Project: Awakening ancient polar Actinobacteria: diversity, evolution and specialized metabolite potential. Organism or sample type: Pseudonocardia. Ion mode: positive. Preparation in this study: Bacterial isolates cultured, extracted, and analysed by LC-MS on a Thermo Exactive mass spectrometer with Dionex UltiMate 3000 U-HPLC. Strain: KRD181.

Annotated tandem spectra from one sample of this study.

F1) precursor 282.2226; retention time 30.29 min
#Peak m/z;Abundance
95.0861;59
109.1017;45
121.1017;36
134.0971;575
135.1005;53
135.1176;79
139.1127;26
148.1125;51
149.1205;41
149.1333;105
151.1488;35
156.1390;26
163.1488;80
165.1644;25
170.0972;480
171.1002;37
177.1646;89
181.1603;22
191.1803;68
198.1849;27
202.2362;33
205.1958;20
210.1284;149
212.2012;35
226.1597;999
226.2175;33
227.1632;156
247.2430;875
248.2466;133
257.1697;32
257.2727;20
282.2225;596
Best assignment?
C20H28N+; most likely C20H27N as [M+H]+. No structure assigned. Likely class: Benzene and substituted derivatives. (p = 0.96).
Peaks:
- 282.2225 precursor
- 226.1597 C16H20N+ (C4H8 lost)
- 210.1284 C15H16N+ (C5H12 lost)
- 191.1803 C14H23+ (C6H5N lost)
- 177.1646 C13H21+
- 170.0972 C12H12N+
- 163.1488 C12H19+
- 149.1333 C11H17+
- 148.1125 C10H14N+
- 135.1176 C10H15+
- 134.0971 C9H12N+
- 109.1017 C8H13+
- 95.0861 C7H11+
Possible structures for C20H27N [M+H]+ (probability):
- DBDPA, CC(C)(C)c1ccc(Nc2ccc(C(C)(C)C)cc2)cc1 (0.28)
- something else (0.72)

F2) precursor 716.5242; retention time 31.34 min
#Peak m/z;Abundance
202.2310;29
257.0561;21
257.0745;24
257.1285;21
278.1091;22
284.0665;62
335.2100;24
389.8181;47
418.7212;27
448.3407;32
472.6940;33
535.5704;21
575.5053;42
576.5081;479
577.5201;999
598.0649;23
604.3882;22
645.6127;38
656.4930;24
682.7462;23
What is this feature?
The ion is C39H75NO8P+. (p = 0.97).
Peaks:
- 577.5201 C37H69O4+
- 575.5053 C37H67O4+

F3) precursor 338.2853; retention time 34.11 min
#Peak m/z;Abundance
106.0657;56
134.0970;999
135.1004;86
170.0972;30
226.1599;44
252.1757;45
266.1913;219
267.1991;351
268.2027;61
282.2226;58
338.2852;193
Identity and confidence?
The ion is C24H36N+. (p = 1.00).
Peaks:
- 338.2852 precursor
- 282.2226 C20H28N+ (C4H8 lost)
- 267.1991 C19H25N+•
- 266.1913 C19H24N+ (C5H12 lost)
- 252.1757 C18H22N+ (C6H14 lost)
- 226.1599 C16H20N+
- 134.0970 C9H12N+
- 106.0657 C7H8N+

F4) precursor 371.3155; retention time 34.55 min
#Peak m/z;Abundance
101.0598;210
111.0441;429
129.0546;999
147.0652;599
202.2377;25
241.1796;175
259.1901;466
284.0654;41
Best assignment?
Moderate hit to Di(2-ethylhexyl) adipate, CCCCC(CC)COC(=O)CCCCC(=O)OCC(CC)CCCC; C22H42O4 as [M+H]+. The formula is firmer than the structure.
Peaks:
- 259.1901 C14H27O4+
- 241.1796 C14H25O3+
- 147.0652 C6H11O4+
- 129.0546 C6H9O3+
- 111.0441 C6H7O2+
- 101.0598 C5H9O2+

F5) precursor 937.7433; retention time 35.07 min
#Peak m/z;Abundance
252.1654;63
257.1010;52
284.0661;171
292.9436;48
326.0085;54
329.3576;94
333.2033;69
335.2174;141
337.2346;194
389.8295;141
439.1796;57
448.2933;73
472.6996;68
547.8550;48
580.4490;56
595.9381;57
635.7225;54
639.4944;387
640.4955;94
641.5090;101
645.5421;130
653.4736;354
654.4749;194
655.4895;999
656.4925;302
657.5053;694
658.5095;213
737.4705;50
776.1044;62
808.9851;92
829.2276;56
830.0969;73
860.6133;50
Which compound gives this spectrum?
No confident match or formula.

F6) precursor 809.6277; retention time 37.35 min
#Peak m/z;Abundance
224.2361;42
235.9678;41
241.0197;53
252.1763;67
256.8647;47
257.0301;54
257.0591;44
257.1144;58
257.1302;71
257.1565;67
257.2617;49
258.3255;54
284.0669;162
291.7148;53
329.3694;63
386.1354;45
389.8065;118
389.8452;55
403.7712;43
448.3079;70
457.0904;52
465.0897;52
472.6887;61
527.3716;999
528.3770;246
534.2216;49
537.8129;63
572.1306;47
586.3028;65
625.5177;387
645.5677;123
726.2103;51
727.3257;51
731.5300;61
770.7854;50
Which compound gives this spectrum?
No confident match or formula.

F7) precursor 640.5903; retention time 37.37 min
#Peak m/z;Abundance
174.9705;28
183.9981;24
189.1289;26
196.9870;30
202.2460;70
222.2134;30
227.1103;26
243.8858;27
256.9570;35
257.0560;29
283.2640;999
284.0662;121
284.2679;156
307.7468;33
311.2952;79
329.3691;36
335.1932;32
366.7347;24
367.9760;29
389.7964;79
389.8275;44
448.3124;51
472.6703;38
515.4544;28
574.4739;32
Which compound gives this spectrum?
The ion is C39H78NO5+. (p = 0.90).
Peaks:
- 311.2952 C20H39O2+
- 283.2640 C18H35O2+
